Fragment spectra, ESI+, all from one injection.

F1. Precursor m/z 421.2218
- ++++, >60%: 43.0171 [C2H3O+], 57.0691 [C4H9+]
- +++, 25-60%: 109.1003 [C8H13+], 128.0612 [C10H8+•], 131.0840 [C10H11+], 133.1009 [C10H13+], 143.0850 [C11H11+], 147.0801 [C10H11O+], 161.0955 [C11H13O+], 187.0741 [C12H11O2+], 189.0900 [C12H13O2+]
- ++, 5-25%: 41.0373 [C3H5+], 67.0537 [C5H7+], 119.0838, 129.0704 [C10H9+], 141.0692 [C11H9+], 142.0773 [C11H10+•], 145.1007 [C11H13+], 157.0999 [C12H13+], 159.0796 [C11H11O+], 160.0875 [C11H12O+•], 172.0876 [C12H12O+•], 195.0805 [C14H11O+], 205.0845 [C12H13O3+], 213.0890 [C14H13O2+], 215.0685 [C13H11O3+], 215.1065 [C14H15O2+], 231.0997 [C14H15O3+ (loss of C9H18O4)]
Composition C23H33O7+; not identified further. Possibly formed in the source. Estimated probability 0.94. Eluted at 3.4 min.

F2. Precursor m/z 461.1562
- ++++, >60%: 83.0488 [C5H7O+]
- +++, 25-60%: 55.0537 [C4H7+], 417.1669 [C24H26NaO5+ (loss of CO2)], 461.1562 [precursor]
- ++, 5-25%: 123.0403 [C5H8NaO2+], 131.0484 [C9H7O+], 163.0744 [C10H11O2+], 185.0576 [C10H10NaO2+], 199.0358 [C10H8NaO3+]
- +, <5%: 83.0939, 84.0516, 103.0554, 299.0878
Ion C25H26NaO7+, likely [M+Na]+ of C25H26O7; structure open. Estimated probability 0.97. Eluted at 3.2 min.

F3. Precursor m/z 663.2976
- ++++, >60%: 387.1416
- +++, 25-60%: 255.0984 [C14H16NaO3+], 503.2242, 603.2783
- ++, 5-25%: 211.0723 [C12H12NaO2+], 299.0891, 309.1452 [C18H22NaO3+], 485.2140 [C25H34NaO8+ (loss of C7H14O5)], 515.2261 [C26H36NaO9+ (loss of C6H12O4)], 663.2979 [precursor]
- +, <5%: 147.0808 [C10H11O+], 371.1836
Ion C32H48NaO13+, likely [M+Na]+ of C32H48O13; structure open. Class: Carboxylic acids and derivatives. Estimated probability 0.94. Eluted at 3.4 min.

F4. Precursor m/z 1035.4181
- ++++, >60%: 193.0834 [C9H14NaO3+], 529.2045
- +++, 25-60%: 83.0486 [C5H7O+], 291.1222 [C16H19O5+], 429.1516
- ++, 5-25%: 239.0874 [C10H16NaO5+]
- +, <5%: 171.1013, 193.1533, 530.2079
Composition C52H68NaO20+; not identified further. Class: Benzodioxoles. Estimated probability 0.93. Eluted at 3.3 min.

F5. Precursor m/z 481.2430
- ++++, >60%: 277.1070 [C15H17O5+]
- +++, 25-60%: 161.0954 [C11H13O+], 189.0907 [C12H13O2+], 217.0853 [C13H13O3+], 231.1016 [C14H15O3+], 259.0965 [C15H15O4+], 295.1177 [C15H19O6+ (loss of C10H18O3)], 319.1534 [C18H23O5+ (loss of C7H14O4)], 365.1592 [C19H25O7+ (loss of C6H12O2)], 377.1980, 421.2228 [C23H33O7+ (loss of C2H4O2)]
- ++, 5-25%: 109.1003 [C8H13+], 143.0848 [C11H11+], 147.0821, 171.0803 [C12H11O+], 187.0755 [C12H11O2+], 199.0746 [C13H11O2+], 205.0857 [C12H13O3+], 215.1057 [C14H15O2+], 233.0798 [C13H13O4+], 233.1158 [C14H17O3+], 249.1128 [C14H17O4+], 251.0926 [C13H15O5+], 259.1699 [C17H23O2+], 277.1388, 349.1653 [C19H25O6+ (loss of C6H12O3)], 463.2324 [C25H35O8+ (loss of H2O)], 464.2380
Tentative composition C25H37O9+. Estimated probability 0.57. Eluted at 3.3 min.

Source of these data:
Organism or sample type: Thapsia garganica
Preparation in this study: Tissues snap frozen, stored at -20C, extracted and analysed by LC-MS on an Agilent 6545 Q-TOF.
Title: Thapsia Chemical Defense
Accession: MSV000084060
